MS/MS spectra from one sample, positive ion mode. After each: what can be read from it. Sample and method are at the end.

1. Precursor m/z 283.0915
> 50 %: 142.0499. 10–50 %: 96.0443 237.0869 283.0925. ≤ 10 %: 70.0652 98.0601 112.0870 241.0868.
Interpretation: Formula only (level 4): C12H14N2O6, [M+H]+. Elutes at 2.1 min.
Peak assignments: 70.0652 = C4H8N+; 96.0443 = C5H6NO+ (loss of C7H9NO5); 142.0499 = C6H8NO3+ (loss of C6H7NO3); 237.0869 = C11H13N2O4+ (loss of CH2O2); 283.0925 = C12H15N2O6+ (precursor)

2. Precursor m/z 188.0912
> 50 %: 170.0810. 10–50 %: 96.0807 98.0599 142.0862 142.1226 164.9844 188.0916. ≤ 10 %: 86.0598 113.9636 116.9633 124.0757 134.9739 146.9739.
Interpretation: Ion formula C8H14NO4+; adduct and structure open. Confidence 0.99. Elutes at 2.1 min.
Peak assignments: 96.0807 = C6H10N+ (loss of C2H4O4); 98.0599 = C5H8NO+ (loss of C3H6O3); 142.0862 = C7H12NO2+ (loss of CH2O2); 170.0810 = C8H12NO3+ (loss of H2O); 188.0916 = C8H14NO4+ (precursor)

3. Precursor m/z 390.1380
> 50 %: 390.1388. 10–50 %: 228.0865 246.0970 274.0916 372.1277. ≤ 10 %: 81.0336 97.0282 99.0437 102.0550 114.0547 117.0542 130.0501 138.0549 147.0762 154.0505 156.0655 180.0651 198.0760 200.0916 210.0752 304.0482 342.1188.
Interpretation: Tentative composition C16H24NO10+. Confidence 0.79. Elutes at 2.1 min.
Peak assignments: 81.0336 = C5H5O+; 97.0282 = C5H5O2+; 99.0437 = C5H7O2+; 102.0550 = C4H8NO2+; 114.0547 = C5H8NO2+; 117.0542 = C5H9O3+; 130.0501 = C5H8NO3+; 138.0549 = C7H8NO2+; 154.0505 = C7H8NO3+; 156.0655 = C7H10NO3+; 180.0651 = C9H10NO3+; 198.0760 = C9H12NO4+ (loss of C7H12O6); 200.0916 = C9H14NO4+ (loss of C7H10O6); 210.0752 = C10H12NO4+ (loss of C6H12O6); 228.0865 = C10H14NO5+ (loss of C6H10O5); 246.0970 = C10H16NO6+ (loss of C6H8O4); 274.0916 = C11H16NO7+ (loss of C5H8O3); 342.1188 = C15H20NO8+ (loss of CH4O2); 372.1277 = C16H22NO9+ (loss of H2O); 390.1388 = C16H24NO10+ (precursor)

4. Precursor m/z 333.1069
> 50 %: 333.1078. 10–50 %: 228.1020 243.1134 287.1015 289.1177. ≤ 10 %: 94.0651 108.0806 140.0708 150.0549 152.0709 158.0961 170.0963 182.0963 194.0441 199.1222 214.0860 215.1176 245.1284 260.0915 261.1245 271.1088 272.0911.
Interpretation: Tentative composition C16H17N2O6+. Confidence 0.53. Elutes at 2.1 min.
Peak assignments: 94.0651 = C6H8N+; 108.0806 = C7H10N+; 140.0708 = C7H10NO2+ (loss of C9H7NO4); 150.0549 = C8H8NO2+ (loss of C8H9NO4); 152.0709 = C8H10NO2+ (loss of C8H7NO4); 158.0961 = C11H12N+ (loss of C5H5NO6); 170.0963 = C12H12N+ (loss of C4H5NO6); 182.0963 = C13H12N+ (loss of C3H5NO6); 194.0441 = C9H8NO4+ (loss of C7H9NO2); 199.1222 = C13H15N2+ (loss of C3H2O6); 214.0860 = C13H12NO2+ (loss of C3H5NO4); 215.1176 = C13H15N2O+ (loss of C3H2O5); 228.1020 = C14H14NO2+ (loss of C2H3NO4); 243.1134 = C14H15N2O2+ (loss of C2H2O4); 245.1284 = C14H17N2O2+ (loss of C2O4); 260.0915 = C14H14NO4+ (loss of C2H3NO2); 272.0911 = C15H14NO4+ (loss of CH3NO2); 287.1015 = C15H15N2O4+ (loss of CH2O2); 289.1177 = C15H17N2O4+ (loss of CO2); 333.1078 = C16H17N2O6+ (precursor)

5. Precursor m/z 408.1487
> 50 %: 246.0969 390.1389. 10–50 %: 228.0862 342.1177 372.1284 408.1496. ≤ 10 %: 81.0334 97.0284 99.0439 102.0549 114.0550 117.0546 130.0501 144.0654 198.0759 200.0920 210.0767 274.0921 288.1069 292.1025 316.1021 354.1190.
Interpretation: Ion formula C16H26NO11+; adduct and structure open. Confidence 0.99. Elutes at 2.1 min.
Peak assignments: 81.0334 = C5H5O+; 97.0284 = C5H5O2+; 99.0439 = C5H7O2+; 102.0549 = C4H8NO2+; 114.0550 = C5H8NO2+; 117.0546 = C5H9O3+; 130.0501 = C5H8NO3+; 144.0654 = C6H10NO3+; 198.0759 = C9H12NO4+; 200.0920 = C9H14NO4+; 210.0767 = C10H12NO4+ (loss of C6H14O7); 228.0862 = C10H14NO5+ (loss of C6H12O6); 246.0969 = C10H16NO6+ (loss of C6H10O5); 274.0921 = C11H16NO7+ (loss of C5H10O4); 288.1069 = C12H18NO7+ (loss of C4H8O4); 292.1025 = C11H18NO8+ (loss of C5H8O3); 316.1021 = C13H18NO8+ (loss of C3H8O3); 342.1177 = C15H20NO8+ (loss of CH6O3); 354.1190 = C16H20NO8+ (loss of 3 H2O); 372.1284 = C16H22NO9+ (loss of 2 H2O); 390.1389 = C16H24NO10+ (loss of H2O); 408.1496 = C16H26NO11+ (precursor)

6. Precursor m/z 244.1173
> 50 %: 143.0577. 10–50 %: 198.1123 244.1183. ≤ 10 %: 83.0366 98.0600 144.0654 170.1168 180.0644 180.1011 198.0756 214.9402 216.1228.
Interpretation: Tentative composition C11H18NO5+. Class: Carboxylic acids and derivatives. Confidence 0.85. Elutes at 2.2 min.
Peak assignments: 144.0654 = C6H10NO3+ (loss of C5H8O2); 198.1123 = C10H16NO3+ (loss of CH2O2); 216.1228 = C10H18NO4+ (loss of CO); 244.1183 = C11H18NO5+ (precursor)

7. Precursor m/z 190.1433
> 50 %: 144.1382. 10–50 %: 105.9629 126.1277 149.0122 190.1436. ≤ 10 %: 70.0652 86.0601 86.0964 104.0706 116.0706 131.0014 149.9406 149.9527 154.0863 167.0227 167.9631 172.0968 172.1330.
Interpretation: Likely formula C9H19NO3 ([M+H]+, ion C9H20NO3+). Class: Carboxylic acids and derivatives. Confidence 0.95. Elutes at 2.2 min.
Peak assignments: 70.0652 = C4H8N+ (loss of C5H12O3); 86.0601 = C4H8NO+ (loss of C5H12O2); 86.0964 = C5H12N+ (loss of C4H8O3); 116.0706 = C5H10NO2+ (loss of C4H10O); 126.1277 = C8H16N+ (loss of CH2O2 + H2O); 144.1382 = C8H18NO+ (loss of CH2O2); 172.1330 = C9H18NO2+ (loss of H2O); 190.1436 = C9H20NO3+ (precursor)
Structure candidates for C9H19NO3 [M+H]+, most likely first: 2-(2-hydroxypropylamino)-3-methylpentanoic acid, CCC(C)C(NCC(C)O)C(=O)O 18%; 2-(2-hydroxypropylamino)hexanoic acid, CCCCC(NCC(C)O)C(=O)O 13%; 2-(2-hydroxypropylamino)-4-methylpentanoic acid, CC(C)CC(NCC(C)O)C(=O)O 4%; other 65%

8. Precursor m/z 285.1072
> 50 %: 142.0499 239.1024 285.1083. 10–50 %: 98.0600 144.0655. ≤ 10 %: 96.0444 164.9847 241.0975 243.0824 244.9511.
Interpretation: Likely formula C12H16N2O6 ([M+H]+, ion C12H17N2O6+). Class: Carboxylic acids and derivatives. Confidence 0.91. Elutes at 2.3 min.
Peak assignments: 96.0444 = C5H6NO+ (loss of C7H11NO5); 98.0600 = C5H8NO+ (loss of C7H9NO5); 142.0499 = C6H8NO3+ (loss of C6H9NO3); 144.0655 = C6H10NO3+ (loss of C6H7NO3); 239.1024 = C11H15N2O4+ (loss of CH2O2); 285.1083 = C12H17N2O6+ (precursor)
Structure candidates for C12H16N2O6 [M+H]+, most likely first: O=C1CCC(C(=O)O)N(N2CC(=O)CCC2C(=O)O)C1 (in silico) 7%; O=C(O)C1CCCN1C(=O)C(=O)N1CCCC1C(=O)O 3%; other 90%

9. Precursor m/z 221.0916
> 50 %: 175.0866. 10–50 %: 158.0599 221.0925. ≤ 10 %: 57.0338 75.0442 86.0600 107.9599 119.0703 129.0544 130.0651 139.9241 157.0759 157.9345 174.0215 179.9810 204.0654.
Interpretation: Likely formula C11H12N2O3 ([M+H]+, ion C11H13N2O3+). Confidence 0.93. Elutes at 2.3 min.
Peak assignments: 129.0544 = C6H9O3+ (loss of C5H4N2); 130.0651 = C9H8N+ (loss of C2H5NO3); 157.0759 = C10H9N2+ (loss of CH2O2 + H2O); 158.0599 = C10H8NO+ (loss of CH5NO2); 175.0866 = C10H11N2O+ (loss of CH2O2); 221.0925 = C11H13N2O3+ (precursor)
Structure candidates for C11H12N2O3 [M+H]+, most likely first: Oxindolylalanine, NC(CC1C(=O)Nc2ccccc21)C(=O)O 37%; O=C(O)C1CC2c3ccccc3NOC2N1 4%; 2-(3-amino-2-oxo-3,4-dihydro-1H-quinolin-4-yl)acetic acid, NC1C(=O)Nc2ccccc2C1CC(=O)O 4%; O=C(O)C1CC2(O)c3ccccc3NC2N1 3%; other 52%

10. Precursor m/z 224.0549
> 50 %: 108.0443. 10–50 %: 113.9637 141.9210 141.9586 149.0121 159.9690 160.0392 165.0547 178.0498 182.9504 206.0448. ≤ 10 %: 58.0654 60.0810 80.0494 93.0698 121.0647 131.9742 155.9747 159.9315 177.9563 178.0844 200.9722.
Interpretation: Ion formula C10H10NO5+; adduct and structure open. Confidence 0.98. Elutes at 2.4 min.
Peak assignments: 80.0494 = C5H6N+ (loss of C5H4O5); 93.0698 = C7H9+ (loss of C3HNO5); 108.0443 = C6H6NO+ (loss of C4H4O4); 121.0647 = C8H9O+ (loss of C2HNO4); 160.0392 = C9H6NO2+ (loss of CH2O2 + H2O); 165.0547 = C9H9O3+ (loss of CHNO2); 178.0498 = C9H8NO3+ (loss of CH2O2); 206.0448 = C10H8NO4+ (loss of H2O)
Structure candidates for C10H9NO5 [M+H]+, most likely first: O=Cc1ccc2n1C(CC(=O)O)C(=O)OC2 (in silico) 10%; O=C1C=CC(=NC(CC(=O)O)C(=O)O)C=C1 (in silico) 3%; other 87%

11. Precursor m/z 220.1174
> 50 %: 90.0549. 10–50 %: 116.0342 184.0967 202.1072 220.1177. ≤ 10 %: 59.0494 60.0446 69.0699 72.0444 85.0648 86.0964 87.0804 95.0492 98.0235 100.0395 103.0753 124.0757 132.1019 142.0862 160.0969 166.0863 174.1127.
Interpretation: Likely formula C9H17NO5 ([M+H]+, ion C9H18NO5+). Confidence 1.00. Elutes at 2.4 min.
Peak assignments: 72.0444 = C3H6NO+ (loss of C6H12O4); 85.0648 = C5H9O+ (loss of C4H9NO4); 90.0549 = C3H8NO2+ (loss of C6H10O3); 98.0235 = C4H4NO2+ (loss of C5H14O3); 103.0753 = C5H11O2+ (loss of C4H7NO3); 116.0342 = C4H6NO3+ (loss of C5H12O2); 124.0757 = C7H10NO+ (loss of C2H8O4); 142.0862 = C7H12NO2+ (loss of C2H6O3); 184.0967 = C9H14NO3+ (loss of 2 H2O); 202.1072 = C9H16NO4+ (loss of H2O); 220.1177 = C9H18NO5+ (precursor)
Structure candidates for C9H17NO5 [M+H]+, most likely first: pantothenic acid, CC(C)(CO)C(O)C(=O)NCCC(=O)O 43%; other 57%

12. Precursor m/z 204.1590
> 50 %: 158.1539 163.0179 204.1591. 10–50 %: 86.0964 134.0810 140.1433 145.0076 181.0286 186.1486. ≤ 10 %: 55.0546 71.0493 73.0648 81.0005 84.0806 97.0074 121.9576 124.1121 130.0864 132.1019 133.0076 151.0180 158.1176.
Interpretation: Likely formula C10H21NO3 ([M+H]+, ion C10H22NO3+). Confidence 0.95. Elutes at 2.4 min.
Peak assignments: 73.0648 = C4H9O+ (loss of C6H13NO2); 86.0964 = C5H12N+ (loss of C5H10O3); 124.1121 = C8H14N+ (loss of C2H8O3); 132.1019 = C6H14NO2+ (loss of C4H8O); 134.0810 = C5H12NO3+ (loss of C5H10); 140.1433 = C9H18N+ (loss of CH2O2 + H2O); 158.1539 = C9H20NO+ (loss of CH2O2); 186.1486 = C10H20NO2+ (loss of H2O); 204.1591 = C10H22NO3+ (precursor)
Structure candidates for C10H21NO3 [M+H]+, most likely first: 2-(3-hydroxybutan-2-ylamino)-4-methylpentanoic acid, CC(C)CC(NC(C)C(C)O)C(=O)O 36%; CCC(C)C(NC(C)C(C)O)C(=O)O (in silico) 5%; other 59%

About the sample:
Species: Hylobates lar
Acquired on: Q Exactive
Extract: 50% methanol
Method: LC-MS/MS, Q Exactive, DDA
Material: feces
Project: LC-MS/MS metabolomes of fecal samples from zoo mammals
Tags: Feces
